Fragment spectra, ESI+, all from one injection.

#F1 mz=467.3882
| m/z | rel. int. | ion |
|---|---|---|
| 109.102 | 100 | C8H13+ |
| 407.368 | 87 | C30H47+ loss of C2H4O2 |
| 95.086 | 83 | C7H11+ |
| 191.180 | 78 | C14H23+ |
| 189.164 | 67 |  |
| 135.117 | 62 | C10H15+ |
| 121.102 | 58 |  |
| 107.086 | 54 | C8H11+ |
| 119.086 | 52 | C9H11+ |
| 467.391 | 49 | precursor |
| 133.101 | 41 |  |
| 81.071 | 40 | C6H9+ |
| 203.180 | 40 | C15H23+ |
| 161.133 | 39 | C12H17+ |
| 123.117 | 39 | C9H15+ |
| 147.117 | 38 | C11H15+ |
| 217.196 | 31 | C16H25+ |
| 137.132 | 27 | C10H17+ |
| 69.071 | 27 | C5H9+ |
| 175.149 | 27 | C13H19+ |
| 245.228 | 25 | C18H29+ |
| 93.071 | 24 | C7H9+ |
Identity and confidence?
The ion is C32H51O2+. It comes off at 7.6 min.

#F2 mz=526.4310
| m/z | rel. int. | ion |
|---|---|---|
| 89.061 | 100 |  |
| 327.202 | 47 | C14H31O8+ |
| 133.086 | 39 |  |
| 526.435 | 13 | precursor |
| 177.112 | 11 |  |
| 227.201 | 5 | C14H27O2+ |
| 57.071 | 2 |  |
| 87.045 | 2 |  |
Best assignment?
Ion C27H60NO8+, likely [M+NH4]+ of C27H56O8; structure open. It comes off at 7.7 min.
Structure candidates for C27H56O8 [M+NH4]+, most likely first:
- 19% CCCCCCCCCCCCCOCCOCCOCCOCCOCCOCCOCCO
- 10% CCCCCCCCCCCC(C)OCCOCCOCCOCCOCCOCCOCCO (in silico)
- 71% something else

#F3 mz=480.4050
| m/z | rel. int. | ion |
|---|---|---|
| 125.060 | 100 | C7H9O2+ |
| 463.378 | 73 |  |
| 127.039 | 71 | C6H7O3+ |
| 167.070 | 60 |  |
| 403.358 | 58 | C27H47O2+ loss of C2H7NO2 |
| 83.086 | 49 | C6H11+ |
| 69.071 | 47 | C5H9+ |
| 71.050 | 47 | C4H7O+ |
| 137.060 | 39 | C8H9O2+ |
| 97.102 | 37 | C7H13+ |
| 71.086 | 36 | C5H11+ |
| 57.071 | 35 | C4H9+ |
| 111.117 | 33 | C8H15+ |
| 81.071 | 33 | C6H9+ |
| 85.102 | 26 | C6H13+ |
| 95.086 | 25 | C7H11+ |
| 123.117 | 21 | C9H15+ |
| 445.367 | 20 |  |
| 109.102 | 20 | C8H13+ |
| 99.045 | 18 | C5H7O2+ |
| 379.022 | 13 |  |
| 378.979 | 13 |  |
What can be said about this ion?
Ion C29H54NO4+, likely [M+NH4]+ of C29H50O4; structure open. It comes off at 7.4 min.
Structure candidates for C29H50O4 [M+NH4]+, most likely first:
- 28% Alpha-Tocospiro A, CC(=O)C1(O)C(C)=C(C)C(=O)C12CCC(C)(CCCC(C)CCCC(C)CCCC(C)C)O2
- 5% CC(=O)C12OC(C)(CCCC(C)CCCC(C)CCCC(C)C)CCC1(O)C(=O)C(C)=C2C
- 67% something else

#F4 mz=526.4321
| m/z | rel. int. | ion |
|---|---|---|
| 89.061 | 100 |  |
| 327.203 | 57 | C14H31O8+ |
| 133.087 | 44 |  |
| 526.434 | 12 | precursor |
| 177.113 | 11 |  |
| 123.117 | 10 | C9H15+ |
| 187.133 | 5 | C10H19O3+ |
| 83.086 | 3 |  |
| 91.980 | 3 |  |
| 71.087 | 3 |  |
| 87.045 | 3 |  |
| 227.200 | 3 |  |
| 498.362 | 3 |  |
| 95.087 | 3 |  |
| 81.071 | 2 |  |
| 57.071 | 2 |  |
| 135.843 | 2 |  |
| 330.829 | 2 |  |
| 67.055 | 2 |  |
Best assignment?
Ion C27H60NO8+, likely [M+NH4]+ of C27H56O8; structure open. It comes off at 7.5 min.
Structure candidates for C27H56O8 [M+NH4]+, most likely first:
- 19% CCCCCCCCCCCCCOCCOCCOCCOCCOCCOCCOCCO
- 10% CCCCCCCCCCCC(C)OCCOCCOCCOCCOCCOCCOCCO (in silico)
- 71% something else

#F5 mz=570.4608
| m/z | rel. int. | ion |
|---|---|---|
| 89.061 | 100 | C4H9O2+ |
| 371.229 | 90 | C16H35O9+ |
| 133.086 | 51 |  |
| 570.459 | 33 | precursor |
| 378.982 | 15 |  |
| 378.941 | 6 |  |
| 87.045 | 5 | C4H7O2+ |
| 177.112 | 5 | C8H17O4+ |
| 379.023 | 4 |  |
| 57.071 | 3 |  |
| 76.982 | 3 |  |
| 69.995 | 3 |  |
Annotation?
Ion C29H64NO9+, likely [M+NH4]+ of C29H60O9; structure open. Likely class: Organooxygen compounds. It comes off at 7.7 min.
Structure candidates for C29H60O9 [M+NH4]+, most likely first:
- 26% CCCCCCCCCCCC(C)OCCOCCOCCOCCOCCOCCOCCOCCO
- 14% CCCCCCCCCCCCCOCCOCCOCCOCCOCCOCCOCCOCCO
- 4% CCCCCCCCCCC(CC)OCCOCCOCCOCCOCCOCCOCCOCCO (in silico)
- 3% CCCCCCC(CCCCCC)OCCOCCOCCOCCOCCOCCOCCOCCO (in silico)
- 53% something else

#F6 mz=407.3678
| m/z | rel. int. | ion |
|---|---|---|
| 407.368 | 100 | precursor |
| 95.086 | 35 | C7H11+ |
| 109.102 | 27 | C8H13+ |
| 203.180 | 21 | C15H23+ |
| 107.086 | 20 | C8H11+ |
| 189.164 | 19 | C14H21+ |
| 121.102 | 15 |  |
| 161.133 | 15 | C12H17+ |
| 119.086 | 14 | C9H11+ |
| 147.117 | 14 | C11H15+ |
| 191.180 | 13 | C14H23+ |
| 201.165 | 13 | C15H21+ |
| 133.101 | 12 |  |
| 123.118 | 12 | C9H15+ |
| 135.117 | 12 | C10H15+ |
| 217.195 | 11 |  |
| 81.071 | 11 | C6H9+ |
| 215.180 | 10 | C16H23+ |
| 69.071 | 10 | C5H9+ |
| 149.133 | 9 | C11H17+ |
| 159.117 | 9 | C12H15+ |
| 163.149 | 9 | C12H19+ |
Best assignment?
The ion is C30H47+. It comes off at 7.5 min.

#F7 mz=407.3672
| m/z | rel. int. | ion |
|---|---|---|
| 407.367 | 100 | precursor |
| 95.086 | 39 | C7H11+ |
| 109.102 | 38 | C8H13+ |
| 121.101 | 26 |  |
| 69.071 | 24 | C5H9+ |
| 203.179 | 24 |  |
| 212.118 | 23 |  |
| 107.086 | 22 | C8H11+ |
| 81.070 | 20 | C6H9+ |
| 147.117 | 19 | C11H15+ |
| 135.117 | 18 | C10H15+ |
| 105.070 | 17 | C8H9+ |
| 213.122 | 17 |  |
| 255.211 | 17 |  |
| 378.992 | 17 |  |
| 123.117 | 16 | C9H15+ |
| 119.086 | 16 | C9H11+ |
| 133.101 | 10 |  |
| 269.227 | 8 | C20H29+ |
| 161.133 | 8 | C12H17+ |
| 191.180 | 8 | C14H23+ |
| 379.035 | 8 |  |
What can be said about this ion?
The ion is C30H47+. It comes off at 7.7 min.
Structure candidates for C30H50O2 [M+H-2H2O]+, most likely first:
- 6% Betulin, C=C(C)C1CCC2(CO)CCC3(C)C(CCC4C5(C)CCC(O)C(C)(C)C5CCC43C)C12
- 4% Faradiol, CC1=CCC2(C)C(O)CC3(C)C(CCC4C5(C)CCC(O)C(C)(C)C5CCC43C)C2C1C
- 90% something else

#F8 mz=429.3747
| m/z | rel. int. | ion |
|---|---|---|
| 165.091 | 100 | C10H13O2+ |
| 429.374 | 79 | precursor |
| 191.107 | 17 | C12H15O2+ |
| 163.112 | 16 | C11H15O+ |
| 57.071 | 13 | C4H9+ |
| 71.087 | 13 | C5H11+ |
| 177.092 | 12 | C11H13O2+ |
| 205.123 | 11 | C13H17O2+ |
| 95.086 | 9 | C7H11+ |
| 149.097 | 9 | C10H13O+ |
| 85.102 | 8 | C6H13+ |
| 81.071 | 7 | C6H9+ |
| 411.362 | 7 |  |
| 135.081 | 6 | C9H11O+ |
| 109.102 | 6 | C8H13+ |
| 159.117 | 3 |  |
| 219.138 | 3 |  |
| 201.128 | 3 |  |
| 69.071 | 3 |  |
| 83.086 | 3 |  |
| 175.113 | 3 |  |
| 137.096 | 3 |  |
What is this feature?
The ion is C29H49O2+. It comes off at 7.5 min.
Structure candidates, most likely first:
- 12% Cc1c(C)c2c(c(C)c1O)C=CC(C)(CCCC(C)CCCC(C)CCCC(C)C)O2 as [M+H]+
- 9% Tocopherylquinone, CC1=C(C)C(=O)C(CCC(C)(O)CCCC(C)CCCC(C)CCCC(C)C)=C(C)C1=O as [M+H-H2O]+
- 4% Cc1c(C)c2c(c(C)c1O)CCC(C)(CCCC(C)CCCC(C)CCCC(C)(C)O)O2 as [M+H-H2O]+
- 3% 13-hydroxy-alpha-tocopherol, Cc1c(C)c2c(c(C)c1O)CCC(C)(CCCC(C)CCCC(C)CCCC(C)CO)O2 as [M+H-H2O]+
- 72% something else

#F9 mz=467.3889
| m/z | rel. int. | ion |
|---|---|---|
| 95.086 | 100 | C7H11+ |
| 109.102 | 94 | C8H13+ |
| 407.367 | 93 |  |
| 467.388 | 79 | precursor |
| 191.180 | 75 | C14H23+ |
| 189.164 | 74 | C14H21+ |
| 121.101 | 74 |  |
| 107.086 | 62 | C8H11+ |
| 119.086 | 57 | C9H11+ |
| 133.101 | 51 |  |
| 135.117 | 46 | C10H15+ |
| 81.071 | 45 | C6H9+ |
| 123.117 | 43 | C9H15+ |
| 147.117 | 42 | C11H15+ |
| 203.180 | 40 | C15H23+ |
| 161.133 | 39 | C12H17+ |
| 217.195 | 37 | C16H25+ |
| 69.071 | 34 | C5H9+ |
| 177.164 | 33 | C13H21+ |
| 149.133 | 33 | C11H17+ |
| 175.148 | 32 | C13H19+ |
| 245.227 | 30 | C18H29+ |
Annotation?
The ion is C32H51O2+. It comes off at 7.5 min.

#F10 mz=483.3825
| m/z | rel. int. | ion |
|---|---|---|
| 483.384 | 100 | precursor |
| 95.086 | 25 | C7H11+ |
| 191.180 | 18 | C14H23+ |
| 89.061 | 17 |  |
| 109.102 | 15 | C8H13+ |
| 121.102 | 14 |  |
| 135.117 | 13 | C10H15+ |
| 203.180 | 13 | C15H23+ |
| 107.086 | 12 | C8H11+ |
| 147.117 | 11 | C11H15+ |
| 119.086 | 11 | C9H11+ |
| 123.117 | 11 | C9H15+ |
| 133.102 | 11 |  |
| 81.071 | 10 | C6H9+ |
| 149.096 | 9 |  |
| 69.071 | 9 | C5H9+ |
| 105.071 | 9 | C8H9+ |
| 133.086 | 9 |  |
| 161.133 | 8 | C12H17+ |
| 221.190 | 8 |  |
| 423.364 | 7 | C30H47O+ loss of C2H4O2 |
| 233.190 | 5 |  |
Annotation?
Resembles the [M+H]+ spectrum of 4,5,9,9,13,20,20-heptamethyl-24-oxahexacyclo[17.3.2.0<1,18>.0<4,17>.0<5,14>.0< 8,13>]tetracos-10-yl acetate (CC(=O)OC1CCC2(C)C(CCC3(C)C2CCC2C4C5OCC4(CCC5(C)C)CCC23C)C1(C)C, m/z 485.3989); the precursor differs by -H2. 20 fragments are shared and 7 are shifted. Ion C32H51O3+, neutral C32H50O3. Treat the relationship as a lead only. It comes off at 7.5 min.

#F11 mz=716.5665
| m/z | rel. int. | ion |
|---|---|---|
| 554.515 | 100 | C34H68NO4+ |
| 536.505 | 98 | C34H66NO3+ |
| 282.279 | 37 |  |
| 60.045 | 29 | C2H6NO+ |
| 264.269 | 23 | C18H34N+ |
| 81.071 | 23 | C6H9+ |
| 95.086 | 21 | C7H11+ |
| 121.102 | 18 |  |
| 79.055 | 17 | C6H7+ |
| 67.055 | 14 | C5H7+ |
| 93.071 | 14 | C7H9+ |
| 107.086 | 14 | C8H11+ |
| 69.071 | 13 | C5H9+ |
| 135.117 | 12 | C10H15+ |
| 83.086 | 12 | C6H11+ |
| 518.493 | 12 |  |
| 272.258 | 11 |  |
| 109.102 | 11 | C8H13+ |
| 97.102 | 9 | C7H13+ |
| 89.060 | 9 |  |
| 378.960 | 6 |  |
| 503.306 | 4 |  |
What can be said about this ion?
The ion is C40H78NO9+. It comes off at 7.5 min.

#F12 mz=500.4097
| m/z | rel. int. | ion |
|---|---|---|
| 405.352 | 100 | C30H45+ loss of C2H9NO3 |
| 423.362 | 90 |  |
| 500.411 | 51 | precursor |
| 465.374 | 31 | C32H49O2+ loss of H2O + NH3 |
| 95.086 | 27 | C7H11+ |
| 191.180 | 27 | C14H23+ |
| 121.102 | 21 |  |
| 109.102 | 20 | C8H13+ |
| 189.164 | 20 | C14H21+ |
| 107.086 | 17 | C8H11+ |
| 133.102 | 15 |  |
| 135.117 | 14 | C10H15+ |
| 123.117 | 13 | C9H15+ |
| 81.071 | 13 | C6H9+ |
| 217.160 | 13 | C15H21O+ |
| 147.117 | 12 | C11H15+ |
| 217.195 | 8 | C16H25+ |
| 159.117 | 7 | C12H15+ |
| 215.180 | 7 | C16H23+ |
| 177.164 | 7 | C13H21+ |
| 173.133 | 7 | C13H17+ |
| 203.180 | 7 | C15H23+ |
Which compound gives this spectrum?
Ion C32H54NO3+, likely [M+NH4]+ of C32H50O3; structure open. It comes off at 7.6 min.

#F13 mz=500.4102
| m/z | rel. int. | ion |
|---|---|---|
| 423.363 | 100 | C30H47O+ loss of C2H7NO2 |
| 405.352 | 76 | C30H45+ loss of C2H9NO3 |
| 465.374 | 53 | C32H49O2+ loss of H2O + NH3 |
| 95.086 | 50 | C7H11+ |
| 121.102 | 47 |  |
| 217.160 | 40 | C15H21O+ |
| 109.102 | 38 | C8H13+ |
| 277.180 | 37 | C17H25O3+ |
| 500.412 | 35 | precursor |
| 107.086 | 33 | C8H11+ |
| 133.102 | 32 |  |
| 189.164 | 30 | C14H21+ |
| 69.071 | 24 | C5H9+ |
| 159.117 | 24 | C12H15+ |
| 191.180 | 23 | C14H23+ |
| 123.117 | 21 | C9H15+ |
| 147.117 | 20 | C11H15+ |
| 135.117 | 19 | C10H15+ |
| 201.164 | 18 | C15H21+ |
| 217.195 | 18 |  |
| 119.086 | 18 | C9H11+ |
| 81.071 | 18 | C6H9+ |
What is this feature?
Ion C32H54NO3+, likely [M+NH4]+ of C32H50O3; structure open. Likely class: Prenol lipids. It comes off at 7.7 min.

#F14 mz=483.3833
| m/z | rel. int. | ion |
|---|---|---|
| 483.385 | 100 | precursor |
| 95.086 | 15 | C7H11+ |
| 189.164 | 14 | C14H21+ |
| 135.117 | 11 | C10H15+ |
| 121.102 | 10 |  |
| 387.289 | 9 |  |
| 109.102 | 8 | C8H13+ |
| 107.086 | 8 | C8H11+ |
| 119.086 | 7 | C9H11+ |
| 149.096 | 7 | C10H13O+ |
| 133.102 | 6 |  |
| 81.071 | 6 | C6H9+ |
| 215.180 | 6 | C16H23+ |
| 147.117 | 6 | C11H15+ |
| 423.367 | 5 |  |
| 191.179 | 5 | C14H23+ |
| 123.117 | 5 | C9H15+ |
| 89.060 | 5 |  |
| 219.176 | 5 | C15H23O+ |
| 149.133 | 5 | C11H17+ |
| 69.071 | 5 | C5H9+ |
| 203.180 | 4 | C15H23+ |
What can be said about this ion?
Ion C32H51O3+, likely [M+H]+ of C32H50O3; structure open. It comes off at 7.4 min.

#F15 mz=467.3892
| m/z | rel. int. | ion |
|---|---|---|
| 95.086 | 100 | C7H11+ |
| 407.368 | 94 | C30H47+ loss of C2H4O2 |
| 109.102 | 77 | C8H13+ |
| 191.179 | 70 | C14H23+ |
| 189.164 | 60 | C14H21+ |
| 467.389 | 55 | precursor |
| 203.180 | 51 | C15H23+ |
| 107.086 | 49 | C8H11+ |
| 121.102 | 45 |  |
| 81.071 | 42 | C6H9+ |
| 135.117 | 40 | C10H15+ |
| 119.086 | 39 | C9H11+ |
| 133.102 | 37 |  |
| 147.117 | 34 | C11H15+ |
| 217.196 | 33 | C16H25+ |
| 245.227 | 32 | C18H29+ |
| 161.133 | 30 | C12H17+ |
| 215.180 | 30 | C16H23+ |
| 123.117 | 28 | C9H15+ |
| 175.149 | 24 | C13H19+ |
| 149.133 | 23 | C11H17+ |
| 69.071 | 21 | C5H9+ |
Best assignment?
The ion is C32H51O2+. It comes off at 7.5 min.

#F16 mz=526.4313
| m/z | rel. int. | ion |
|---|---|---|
| 89.061 | 100 |  |
| 327.202 | 53 | C14H31O8+ |
| 133.086 | 53 |  |
| 526.433 | 14 | precursor |
| 177.113 | 5 |  |
| 509.405 | 4 |  |
| 81.071 | 3 |  |
| 91.974 | 3 |  |
| 295.209 | 3 |  |
| 450.206 | 3 |  |
| 71.086 | 2 |  |
| 108.055 | 2 |  |
| 95.989 | 2 |  |
| 131.174 | 2 |  |
| 57.071 | 2 |  |
| 97.102 | 2 |  |
| 83.086 | 2 |  |
What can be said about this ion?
Ion C27H60NO8+, likely [M+NH4]+ of C27H56O8; structure open. It comes off at 7.4 min.
Structure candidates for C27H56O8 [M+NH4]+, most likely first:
- 19% CCCCCCCCCCCCCOCCOCCOCCOCCOCCOCCOCCO
- 10% CCCCCCCCCCCC(C)OCCOCCOCCOCCOCCOCCOCCO (in silico)
- 71% something else

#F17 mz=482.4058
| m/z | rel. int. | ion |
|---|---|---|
| 89.060 | 100 |  |
| 283.175 | 94 |  |
| 133.086 | 42 |  |
| 177.112 | 16 |  |
| 465.380 | 6 | C25H53O7+ loss of NH3 |
| 87.045 | 5 | C4H7O2+ |
| 165.906 | 4 |  |
| 268.977 | 3 |  |
| 119.085 | 3 |  |
| 177.788 | 3 |  |
What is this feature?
Ion C25H56NO7+, likely [M+NH4]+ of C25H52O7; structure open. It comes off at 7.6 min.
Structure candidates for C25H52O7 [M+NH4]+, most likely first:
- 28% CCCCCCCCCCCCCOCCOCCOCCOCCOCCOCCO
- 6% CCCCCCCCCCCC(C)OCCOCCOCCOCCOCCOCCO (in silico)
- 66% something else

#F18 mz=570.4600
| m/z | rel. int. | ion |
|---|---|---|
| 89.061 | 100 | C4H9O2+ |
| 371.230 | 56 | C16H35O9+ |
| 133.086 | 47 |  |
| 570.455 | 21 | precursor |
| 177.113 | 12 | C8H17O4+ |
| 379.009 | 8 |  |
| 379.050 | 6 |  |
| 87.045 | 4 | C4H7O2+ |
| 321.356 | 3 |  |
| 60.015 | 3 |  |
Identity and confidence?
Ion C29H64NO9+, likely [M+NH4]+ of C29H60O9; structure open. Likely class: Organooxygen compounds. It comes off at 7.4 min.
Structure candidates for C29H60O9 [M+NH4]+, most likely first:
- 26% CCCCCCCCCCCC(C)OCCOCCOCCOCCOCCOCCOCCOCCO
- 14% CCCCCCCCCCCCCOCCOCCOCCOCCOCCOCCOCCOCCO
- 4% CCCCCCCCCCC(CC)OCCOCCOCCOCCOCCOCCOCCOCCO (in silico)
- 3% CCCCCCC(CCCCCC)OCCOCCOCCOCCOCCOCCOCCOCCO (in silico)
- 53% something else

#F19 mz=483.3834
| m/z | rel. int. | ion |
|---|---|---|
| 483.385 | 100 | precursor |
| 95.086 | 36 | C7H11+ |
| 191.180 | 27 | C14H23+ |
| 203.179 | 24 | C15H23+ |
| 121.102 | 23 |  |
| 109.102 | 22 | C8H13+ |
| 107.086 | 22 | C8H11+ |
| 135.117 | 21 | C10H15+ |
| 89.061 | 17 |  |
| 147.117 | 16 | C11H15+ |
| 119.086 | 16 | C9H11+ |
| 133.101 | 15 |  |
| 233.190 | 15 | C16H25O+ |
| 221.190 | 15 | C15H25O+ |
| 189.164 | 14 | C14H21+ |
| 93.070 | 13 | C7H9+ |
| 423.362 | 13 |  |
| 81.071 | 12 | C6H9+ |
| 283.176 | 11 |  |
| 161.133 | 10 | C12H17+ |
| 123.117 | 10 | C9H15+ |
| 137.133 | 9 | C10H17+ |
Best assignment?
Ion C32H51O3+, likely [M+H]+ of C32H50O3; structure open. Likely class: Prenol lipids. It comes off at 7.5 min.
Structure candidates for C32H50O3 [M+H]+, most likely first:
- 4% CC(=O)OC1CCC2(C)C(CCC3(C)C2C(=O)C=C2C4C(C)C(C)CCC4(C)CCC23C)C1(C)C
- 4% CC(=O)OC1CCC2(C)C(CCC3(C)C2C(=O)C=C2C4CC(C)(C)CCC4(C)CCC23C)C1(C)C
- 4% CC(=O)OC1CCC2(C)C3=CC(=O)C4C5CC(C)(C)CCC5(C)CCC4(C)C3(C)CCC2C1(C)C
- 88% something else

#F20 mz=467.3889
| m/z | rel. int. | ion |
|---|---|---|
| 95.086 | 100 | C7H11+ |
| 109.102 | 95 | C8H13+ |
| 407.368 | 91 | C30H47+ loss of C2H4O2 |
| 467.388 | 84 | precursor |
| 121.102 | 69 |  |
| 191.180 | 65 | C14H23+ |
| 189.164 | 63 | C14H21+ |
| 107.086 | 60 | C8H11+ |
| 135.117 | 53 | C10H15+ |
| 119.086 | 46 | C9H11+ |
| 123.117 | 38 | C9H15+ |
| 203.180 | 38 | C15H23+ |
| 81.071 | 38 | C6H9+ |
| 147.117 | 37 | C11H15+ |
| 149.133 | 34 | C11H17+ |
| 217.195 | 34 | C16H25+ |
| 133.102 | 33 |  |
| 177.164 | 31 | C13H21+ |
| 269.225 | 27 |  |
| 93.070 | 27 | C7H9+ |
| 161.132 | 26 | C12H17+ |
| 163.149 | 26 | C12H19+ |
Annotation?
The ion is C32H51O2+. Likely class: Prenol lipids. It comes off at 7.6 min.

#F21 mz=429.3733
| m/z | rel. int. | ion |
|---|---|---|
| 165.091 | 100 | C10H13O2+ |
| 429.374 | 64 | precursor |
| 191.107 | 14 | C12H15O2+ |
| 71.087 | 13 | C5H11+ |
| 149.097 | 12 | C10H13O+ |
| 57.071 | 11 | C4H9+ |
| 163.112 | 11 | C11H15O+ |
| 177.092 | 9 | C11H13O2+ |
| 205.122 | 9 | C13H17O2+ |
| 95.086 | 5 | C7H11+ |
| 85.102 | 5 | C6H13+ |
| 137.096 | 4 | C9H13O+ |
| 81.071 | 4 |  |
| 109.102 | 4 |  |
| 69.071 | 4 |  |
| 411.363 | 3 |  |
| 83.086 | 3 |  |
| 175.112 | 3 |  |
| 379.004 | 2 |  |
| 187.111 | 2 |  |
Which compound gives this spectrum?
The ion is C29H49O2+. It comes off at 7.5 min.

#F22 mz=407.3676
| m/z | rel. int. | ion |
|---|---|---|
| 407.368 | 100 | precursor |
| 95.086 | 48 | C7H11+ |
| 203.180 | 41 | C15H23+ |
| 109.102 | 35 | C8H13+ |
| 147.117 | 27 | C11H15+ |
| 107.086 | 26 | C8H11+ |
| 121.102 | 25 |  |
| 81.071 | 24 | C6H9+ |
| 119.086 | 23 | C9H11+ |
| 135.117 | 21 | C10H15+ |
| 161.132 | 20 | C12H17+ |
| 123.117 | 19 | C9H15+ |
| 133.101 | 16 |  |
| 189.164 | 15 |  |
| 191.180 | 14 | C14H23+ |
| 217.194 | 14 |  |
| 69.071 | 13 | C5H9+ |
| 149.132 | 12 | C11H17+ |
| 105.070 | 12 | C8H9+ |
| 201.163 | 11 |  |
| 269.225 | 11 |  |
| 187.148 | 11 | C14H19+ |
Which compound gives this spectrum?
The ion is C30H47+. It comes off at 7.4 min.

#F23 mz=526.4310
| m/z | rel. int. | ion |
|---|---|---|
| 89.061 | 100 |  |
| 327.202 | 89 | C14H31O8+ |
| 133.086 | 61 |  |
| 526.430 | 23 | precursor |
| 177.113 | 14 |  |
| 509.402 | 6 |  |
| 87.045 | 4 |  |
| 227.200 | 4 |  |
| 103.041 | 3 |  |
| 231.040 | 3 |  |
| 119.086 | 3 |  |
| 262.758 | 3 |  |
| 71.086 | 2 |  |
What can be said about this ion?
Ion C27H60NO8+, likely [M+NH4]+ of C27H56O8; structure open. Likely class: Organooxygen compounds. It comes off at 7.7 min.
Structure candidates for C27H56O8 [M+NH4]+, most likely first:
- 19% CCCCCCCCCCCCCOCCOCCOCCOCCOCCOCCOCCO
- 10% CCCCCCCCCCCC(C)OCCOCCOCCOCCOCCOCCOCCO (in silico)
- 71% something else

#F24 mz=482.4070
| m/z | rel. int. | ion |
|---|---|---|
| 89.060 | 100 |  |
| 283.175 | 83 |  |
| 133.086 | 45 |  |
| 177.112 | 17 |  |
| 465.379 | 11 |  |
| 195.123 | 4 | C8H19O5+ |
| 482.408 | 4 | precursor |
| 95.086 | 3 |  |
| 71.086 | 3 |  |
| 347.774 | 3 |  |
| 55.069 | 3 |  |
Best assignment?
Ion C25H56NO7+, likely [M+NH4]+ of C25H52O7; structure open. Likely class: Organooxygen compounds. It comes off at 7.7 min.
Structure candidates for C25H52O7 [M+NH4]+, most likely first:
- 28% CCCCCCCCCCCCCOCCOCCOCCOCCOCCOCCO
- 6% CCCCCCCCCCCC(C)OCCOCCOCCOCCOCCOCCO (in silico)
- 66% something else

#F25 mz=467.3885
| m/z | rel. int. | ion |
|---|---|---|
| 95.086 | 100 | C7H11+ |
| 109.102 | 85 | C8H13+ |
| 467.389 | 71 | precursor |
| 107.086 | 68 | C8H11+ |
| 407.367 | 60 |  |
| 135.117 | 58 | C10H15+ |
| 121.102 | 58 |  |
| 189.164 | 53 | C14H21+ |
| 119.086 | 47 | C9H11+ |
| 123.117 | 45 | C9H15+ |
| 147.117 | 43 | C11H15+ |
| 81.071 | 41 | C6H9+ |
| 133.102 | 41 |  |
| 191.180 | 39 | C14H23+ |
| 161.133 | 35 | C12H17+ |
| 177.164 | 35 | C13H21+ |
| 149.133 | 32 | C11H17+ |
| 203.180 | 31 | C15H23+ |
| 217.196 | 28 | C16H25+ |
| 269.226 | 27 |  |
| 163.148 | 26 | C12H19+ |
| 93.071 | 25 | C7H9+ |
Annotation?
The ion is C32H51O2+. It comes off at 7.5 min.

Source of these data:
Organism: Ficus racemosa
Acquired on: Q Exactive
Material: leaves
Extract: ethyl acetate (100%)
Method: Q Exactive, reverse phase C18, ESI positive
Data set: sdiv ecometabolomics toydataset
Repository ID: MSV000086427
